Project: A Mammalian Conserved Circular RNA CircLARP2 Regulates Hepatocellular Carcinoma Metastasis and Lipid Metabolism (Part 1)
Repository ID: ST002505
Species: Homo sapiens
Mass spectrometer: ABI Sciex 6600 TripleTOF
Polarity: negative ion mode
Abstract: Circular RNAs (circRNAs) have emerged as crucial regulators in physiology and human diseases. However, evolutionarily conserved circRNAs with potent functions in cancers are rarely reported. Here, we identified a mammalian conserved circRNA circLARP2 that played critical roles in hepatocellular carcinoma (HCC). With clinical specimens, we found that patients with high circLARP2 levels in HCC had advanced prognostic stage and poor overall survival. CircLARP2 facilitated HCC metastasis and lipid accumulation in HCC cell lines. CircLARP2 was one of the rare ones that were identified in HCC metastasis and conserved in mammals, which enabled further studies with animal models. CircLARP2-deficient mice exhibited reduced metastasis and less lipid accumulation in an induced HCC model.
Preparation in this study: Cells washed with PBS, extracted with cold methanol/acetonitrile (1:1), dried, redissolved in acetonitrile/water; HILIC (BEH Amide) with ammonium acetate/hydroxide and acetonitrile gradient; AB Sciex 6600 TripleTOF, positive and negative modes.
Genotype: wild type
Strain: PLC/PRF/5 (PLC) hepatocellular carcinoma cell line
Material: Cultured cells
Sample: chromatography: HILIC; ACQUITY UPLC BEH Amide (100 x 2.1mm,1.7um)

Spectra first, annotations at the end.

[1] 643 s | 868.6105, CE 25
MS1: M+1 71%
strong (>30%): 281.250 [C18H33O2-] 303.234 [C20H31O2-] 305.250 [C20H33O2-] 319.266 [C21H35O2-] 808.587 [C46H83NO8P- (loss of C2H4O2)]
medium (5-30%): 79.038 100.065 252.825 295.266 [C19H35O2-] 301.900 331.265 [C22H35O2-]
[2] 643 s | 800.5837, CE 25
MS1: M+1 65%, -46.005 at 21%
strong (>30%): 267.234 [C17H31O2-] 279.234 [C18H31O2-] 293.250 [C19H33O2-] 355.266 [C24H35O2-] 740.562 [C42H79NO7P- (loss of C2H4O2)]
medium (5-30%): 253.219 [C16H29O2-] 281.250 [C18H33O2-] 311.277 444.292 462.302 [C23H45NO6P-] 478.332 [C24H49NO6P-]
weak (<5%): 78.958 117.138 140.011 168.041 230.041 357.281 464.315 468.104
[3] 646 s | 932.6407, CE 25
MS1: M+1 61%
strong (>30%): 281.249 [C18H33O2-]
medium (5-30%): 112.985 281.215 383.297 [C26H39O2-] 872.625
weak (<5%): 253.218 369.324 449.939 728.909
[4] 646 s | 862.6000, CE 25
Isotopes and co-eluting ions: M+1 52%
strong (>30%): 283.244 [C21H31-] 327.234 [C22H31O2-] 802.578 [C47H81NO7P- (loss of C2H4O2)]
medium (5-30%): 474.338 492.348 [C25H51NO6P-]
weak (<5%): 229.196 [C17H25-] 249.186
[5] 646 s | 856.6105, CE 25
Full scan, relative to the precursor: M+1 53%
strong (>30%): 279.234 [C18H31O2-] 281.250 [C18H33O2-] 307.265 [C20H35O2-] 796.590 [C45H83NO8P- (loss of C2H4O2)]
medium (5-30%): 168.042 309.281 [C20H37O2-]
weak (<5%): 224.070 253.218 506.330 532.344

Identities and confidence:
1 (868.6105): Level 3: PC 18:1_21:3 | C47H86NO8P | [M+HCOO]-. Chain lengths come from the fragments; sn-positions and double-bond positions are open.
2 (800.5837): The ion is C44H83NO9P-. Likely class: Glycerophospholipids. (p = 0.98)
3 (932.6407): Lipid: PC 18:1_26:6 (C52H90NO8P, [M+HCOO]-). Chain lengths come from the fragments; sn-positions and double-bond positions are open.
4 (862.6000): Likely formula C48H84NO7P ([M+HCOO]-, ion C49H85NO9P-). Likely class: Glycerophospholipids. (p = 0.97)
5 (856.6105): [M+HCOO]- of PC 18:1_20:2, C46H86NO8P (rule-based lipid annotation).
